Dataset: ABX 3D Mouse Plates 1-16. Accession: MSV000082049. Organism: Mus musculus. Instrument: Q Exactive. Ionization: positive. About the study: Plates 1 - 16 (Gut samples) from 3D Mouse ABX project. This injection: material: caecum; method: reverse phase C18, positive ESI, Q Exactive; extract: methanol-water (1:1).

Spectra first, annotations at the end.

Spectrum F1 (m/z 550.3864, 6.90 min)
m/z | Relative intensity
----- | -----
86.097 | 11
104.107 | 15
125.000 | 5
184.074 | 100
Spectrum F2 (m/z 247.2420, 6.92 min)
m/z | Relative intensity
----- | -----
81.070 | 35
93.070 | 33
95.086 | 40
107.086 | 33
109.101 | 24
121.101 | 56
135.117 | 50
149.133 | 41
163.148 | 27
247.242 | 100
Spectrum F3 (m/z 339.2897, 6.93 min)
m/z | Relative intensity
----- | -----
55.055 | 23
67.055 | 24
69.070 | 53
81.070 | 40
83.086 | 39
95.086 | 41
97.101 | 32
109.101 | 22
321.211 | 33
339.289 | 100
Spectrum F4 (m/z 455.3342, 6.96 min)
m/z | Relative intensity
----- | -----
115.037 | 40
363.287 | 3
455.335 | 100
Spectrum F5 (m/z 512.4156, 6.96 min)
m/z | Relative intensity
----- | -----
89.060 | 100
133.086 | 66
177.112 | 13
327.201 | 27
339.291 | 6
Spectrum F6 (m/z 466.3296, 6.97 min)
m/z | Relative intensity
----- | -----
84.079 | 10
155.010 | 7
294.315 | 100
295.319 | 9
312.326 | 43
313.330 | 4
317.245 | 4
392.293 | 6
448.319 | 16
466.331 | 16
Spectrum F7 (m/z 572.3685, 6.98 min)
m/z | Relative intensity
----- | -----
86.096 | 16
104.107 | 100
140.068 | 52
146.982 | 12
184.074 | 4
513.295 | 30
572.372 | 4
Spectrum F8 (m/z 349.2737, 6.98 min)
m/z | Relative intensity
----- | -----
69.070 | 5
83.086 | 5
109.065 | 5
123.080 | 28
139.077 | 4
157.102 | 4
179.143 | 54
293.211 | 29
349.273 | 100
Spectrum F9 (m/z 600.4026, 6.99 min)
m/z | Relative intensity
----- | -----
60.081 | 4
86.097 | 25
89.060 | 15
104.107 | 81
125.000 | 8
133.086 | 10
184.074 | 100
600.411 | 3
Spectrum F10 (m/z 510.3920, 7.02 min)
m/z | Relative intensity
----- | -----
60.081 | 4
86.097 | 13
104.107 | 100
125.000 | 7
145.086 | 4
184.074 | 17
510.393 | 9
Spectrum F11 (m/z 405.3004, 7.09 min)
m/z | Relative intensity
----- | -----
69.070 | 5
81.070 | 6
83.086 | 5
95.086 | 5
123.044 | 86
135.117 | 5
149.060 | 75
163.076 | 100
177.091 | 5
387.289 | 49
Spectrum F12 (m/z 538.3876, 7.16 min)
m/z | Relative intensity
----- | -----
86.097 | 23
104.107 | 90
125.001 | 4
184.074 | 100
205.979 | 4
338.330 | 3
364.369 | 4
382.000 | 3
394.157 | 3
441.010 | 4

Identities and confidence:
F1 (550.3864): Fragments are those of a lysophosphatidylcholine. Mass fits LPC 20:1, C28H56NO7P, as [M+H]+.
Peaks: 86.097 C5H12N+; 104.107 C5H14NO+; 125.000 C2H6O4P+; 184.074 C5H15NO4P+
F2 (247.2420): Ion formula C18H31+; adduct and structure open.
Peaks: 81.070 C6H9+; 93.070 C7H9+; 95.086 C7H11+; 107.086 C8H11+; 109.101 C8H13+; 121.101 C9H13+; 135.117 C10H15+; 149.133 C11H17+ loss of C7H14; 163.148 C12H19+ loss of C6H12; 247.242 C18H31+ (precursor)
F3 (339.2897): C21H39O3+; most likely C21H40O4 as [M+H-H2O]+. No structure assigned. Likely class: Glycerolipids.
Peaks: 55.055 C4H7+; 67.055 C5H7+; 69.070 C5H9+; 81.070 C6H9+; 83.086 C6H11+; 95.086 C7H11+; 97.101 C7H13+; 109.101 C8H13+; 339.289 C21H39O3+ (precursor)
F4 (455.3342): C24H48NaO6+; most likely C24H48O6 as [M+Na]+. No structure assigned. Likely class: Fatty Acyls. Estimated probability 1.00.
Peaks: 115.037 C3H8NaO3+; 363.287 C21H40NaO3+ loss of C3H8O3; 455.335 C24H48NaO6+ (precursor)
F5 (512.4156): C26H58NO8+; most likely C26H54O8 as [M+NH4]+. No structure assigned. Likely class: Organooxygen compounds.
Possible structures for C26H54O8 [M+NH4]+ (probability): Dodecylheptaglycol, CCCCCCCCCCCCOCCOCCOCCOCCOCCOCCOCCO (0.30); CCCCCCCCCCC(C)OCCOCCOCCOCCOCCOCCOCCO (in silico) (0.05); something else (0.65)
Peaks: 89.060 C4H9O2+; 133.086 C6H13O3+; 177.112 C8H17O4+; 327.201 C14H31O8+
F6 (466.3296): C23H49NO6P+; most likely C23H48NO6P as [M+H]+. No structure assigned. Likely class: Glycerophospholipids. Estimated probability 0.96.
Peaks: 155.010 C3H8O5P+; 294.315 C20H40N+; 312.326 C20H42NO+; 392.293 C20H43NO4P+ loss of C3H6O2; 448.319 C23H47NO5P+ loss of H2O; 466.331 C23H49NO6P+ (precursor)
F7 (572.3685): [M+Na]+ of LPC 20:1, C28H56NO7P. This ion alone may not settle the call. Estimated probability 0.90.
Peaks: 86.096 C5H12N+; 104.107 C5H14NO+; 140.068 C5H11NNaO2+; 146.982 C2H5NaO4P+; 513.295 C25H47NaO7P+ loss of C3H9N; 572.372 C28H56NNaO7P+ (precursor)
F8 (349.2737): Ion formula C22H37O3+; adduct and structure open.
Peaks: 69.070 C5H9+; 83.086 C6H11+; 109.065 C7H9O+; 123.080 C8H11O+; 157.102 C12H13+; 179.143 C12H19O+; 293.211 C18H29O3+ loss of C4H8; 349.273 C22H37O3+ (precursor)
F9 (600.4026): Lipid: LPC 24:4 (C32H58NO7P, [M+H]+).
Peaks: 86.097 C5H12N+; 104.107 C5H14NO+; 125.000 C2H6O4P+; 184.074 C5H15NO4P+
F10 (510.3920): [M+H]+ of LPC O-18:0, C26H56NO6P; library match, given at the level the spectrum supports. Class: ether lysophosphatidylcholine.
Peaks: 60.081 C3H10N+; 86.097 C5H12N+; 104.107 C5H14NO+; 125.000 C2H6O4P+; 184.074 C5H15NO4P+; 510.393 C26H57NO6P+ (precursor)
F11 (405.3004): Ion formula C25H41O4+; adduct and structure open. Likely class: Fatty Acyls. Estimated probability 1.00.
Peaks: 69.070 C5H9+; 81.070 C6H9+; 83.086 C6H11+; 95.086 C7H11+; 123.044 C7H7O2+; 135.117 C10H15+; 149.060 C9H9O2+; 163.076 C10H11O2+; 177.091 C11H13O2+; 387.289 C25H39O3+ loss of H2O
F12 (538.3876): Lipid: LPC 19:0 (C27H56NO7P, [M+H]+).
Peaks: 86.097 C5H12N+; 104.107 C5H14NO+; 184.074 C5H15NO4P+
